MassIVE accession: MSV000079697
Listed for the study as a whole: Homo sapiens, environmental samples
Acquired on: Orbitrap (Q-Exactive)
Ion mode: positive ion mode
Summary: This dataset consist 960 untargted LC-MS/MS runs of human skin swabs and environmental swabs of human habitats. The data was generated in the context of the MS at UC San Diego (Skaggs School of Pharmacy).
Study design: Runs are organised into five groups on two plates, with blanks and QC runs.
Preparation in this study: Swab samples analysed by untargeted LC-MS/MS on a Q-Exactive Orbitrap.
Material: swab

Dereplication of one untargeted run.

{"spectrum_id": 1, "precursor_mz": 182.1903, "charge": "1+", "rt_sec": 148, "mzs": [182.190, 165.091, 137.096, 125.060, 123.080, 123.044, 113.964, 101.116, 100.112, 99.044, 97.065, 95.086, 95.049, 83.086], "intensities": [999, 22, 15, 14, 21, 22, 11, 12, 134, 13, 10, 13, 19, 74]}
Composition C12H24N+; not identified further. (p = 0.98).
Fragment ions: 83.086 C6H11+ | 95.086 C7H11+ | 100.112 C6H14N+ | 182.190 C12H24N+ precursor

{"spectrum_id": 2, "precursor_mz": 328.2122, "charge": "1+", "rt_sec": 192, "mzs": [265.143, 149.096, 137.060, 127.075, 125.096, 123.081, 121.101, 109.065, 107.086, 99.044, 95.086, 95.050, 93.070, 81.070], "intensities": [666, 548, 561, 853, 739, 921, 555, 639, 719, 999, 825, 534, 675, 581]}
Composition C17H30NO5+; not identified further. Another ion of the same compound would help confirm this. (p = 0.91).
Fragment ions: 81.070 C6H9+ | 93.070 C7H9+ | 95.050 C6H7O+ | 95.086 C7H11+ | 99.044 C5H7O2+ | 107.086 C8H11+ | 109.065 C7H9O+ | 127.075 C7H11O2+ | 137.060 C8H9O2+ | 265.143 C15H21O4+

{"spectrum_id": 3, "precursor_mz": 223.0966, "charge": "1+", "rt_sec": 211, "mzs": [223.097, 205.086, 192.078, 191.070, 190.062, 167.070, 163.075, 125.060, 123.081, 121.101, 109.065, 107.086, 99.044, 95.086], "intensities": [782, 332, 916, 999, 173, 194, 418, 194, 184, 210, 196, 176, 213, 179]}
Composition C12H15O4+; not identified further. (p = 1.00).
Chance of each structure for C12H14O4 [M+H]+: 8% 3,4,5-trimethoxycinnamic aldehyde, COc1cc(C=CC=O)cc(OC)c1OC | 4% 3-(2,4,5-Trimethoxyphenyl)-2-propenal, COc1cc(OC)c(OC)cc1C=CC=O | 88% other
Fragment ions: 95.086 C7H11+ | 99.044 C5H7O2+ | 107.086 C8H11+ | 109.065 C7H9O+ | 125.060 C7H9O2+ | 163.075 C10H11O2+ | 167.070 C9H11O3+ | 190.062 C11H10O3+• | 191.070 C11H11O3+ | 192.078 C11H12O3+• | 205.086 C12H13O3+ | 223.097 C12H15O4+ precursor

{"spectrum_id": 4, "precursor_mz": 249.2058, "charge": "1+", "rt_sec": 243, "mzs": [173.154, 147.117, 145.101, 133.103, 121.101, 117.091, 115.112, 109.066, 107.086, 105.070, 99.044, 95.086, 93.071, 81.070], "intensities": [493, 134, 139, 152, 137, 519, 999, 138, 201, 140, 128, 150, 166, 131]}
Likely formula C13H28O4 ([M+H]+, ion C13H29O4+). Likely class: Organooxygen compounds. (p = 0.94).
Fragment ions: 81.070 C6H9+ | 95.086 C7H11+ | 99.044 C5H7O2+ | 105.070 C8H9+ | 107.086 C8H11+ | 115.112 C7H15O+ | 117.091 C6H13O2+ | 147.117 C11H15+ | 173.154 C10H21O2+

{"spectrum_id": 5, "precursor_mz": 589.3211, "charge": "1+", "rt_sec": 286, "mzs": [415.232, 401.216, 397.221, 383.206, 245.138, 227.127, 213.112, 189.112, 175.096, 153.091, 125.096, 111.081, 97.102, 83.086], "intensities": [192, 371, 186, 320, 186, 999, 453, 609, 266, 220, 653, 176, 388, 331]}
Composition C29H49O12+; not identified further. Likely class: Glycerolipids. (p = 1.00).
Fragment ions: 83.086 C6H11+ | 97.102 C7H13+ | 111.081 C7H11O+ | 175.096 C8H15O4+ | 189.112 C9H17O4+ | 213.112 C11H17O4+ | 227.127 C12H19O4+ | 245.138 C12H21O5+ | 383.206 C20H31O7+ | 397.221 C21H33O7+ | 401.216 C20H33O8+ | 415.232 C21H35O8+

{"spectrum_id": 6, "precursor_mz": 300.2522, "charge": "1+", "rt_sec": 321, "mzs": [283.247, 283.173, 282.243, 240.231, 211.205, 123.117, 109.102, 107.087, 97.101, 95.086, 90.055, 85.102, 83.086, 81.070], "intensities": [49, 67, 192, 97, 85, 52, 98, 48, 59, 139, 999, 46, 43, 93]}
Likely formula C17H33NO3 ([M+H]+, ion C17H34NO3+). Likely class: Carboxylic acids and derivatives. (p = 0.96).
Chance of each structure for C17H33NO3 [M+H]+: 36% 3-(tetradecanoylamino)propanoic acid, CCCCCCCCCCCCCC(=O)NCCC(=O)O | 64% other
Fragment ions: 81.070 C6H9+ | 83.086 C6H11+ | 85.102 C6H13+ | 90.055 C3H8NO2+ | 95.086 C7H11+ | 97.101 C7H13+ | 109.102 C8H13+ | 123.117 C9H15+ | 211.205 C14H27O+ | 282.243 C17H32NO2+

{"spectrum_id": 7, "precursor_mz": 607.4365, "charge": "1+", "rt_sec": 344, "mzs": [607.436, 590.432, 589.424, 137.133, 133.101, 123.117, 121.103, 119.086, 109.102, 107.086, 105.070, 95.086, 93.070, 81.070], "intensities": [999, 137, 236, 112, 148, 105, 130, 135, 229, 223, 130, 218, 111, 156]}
Formula only (level 4): ion C39H59O5+; adduct uncertain.
Fragment ions: 81.070 C6H9+ | 93.070 C7H9+ | 95.086 C7H11+ | 105.070 C8H9+ | 107.086 C8H11+ | 109.102 C8H13+ | 119.086 C9H11+ | 123.117 C9H15+ | 137.133 C10H17+ | 589.424 C39H57O4+ | 590.432 C39H58O4+• | 607.436 C39H59O5+ precursor

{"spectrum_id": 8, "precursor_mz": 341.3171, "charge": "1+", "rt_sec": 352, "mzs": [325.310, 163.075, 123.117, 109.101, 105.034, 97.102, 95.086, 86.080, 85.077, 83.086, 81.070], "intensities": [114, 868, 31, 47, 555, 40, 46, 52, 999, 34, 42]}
Likely formula C20H40N2O2 ([M+H]+, ion C20H41N2O2+). (p = 0.91).
Chance of each structure for C20H40N2O2 [M+H]+: 16% CCCCCCCCCCCCCCCC(=O)NCCCC(N)=O (in silico) | 84% other
Fragment ions: 81.070 C6H9+ | 85.077 C4H9N2+ | 95.086 C7H11+ | 105.034 C7H5O+ | 109.101 C8H13+
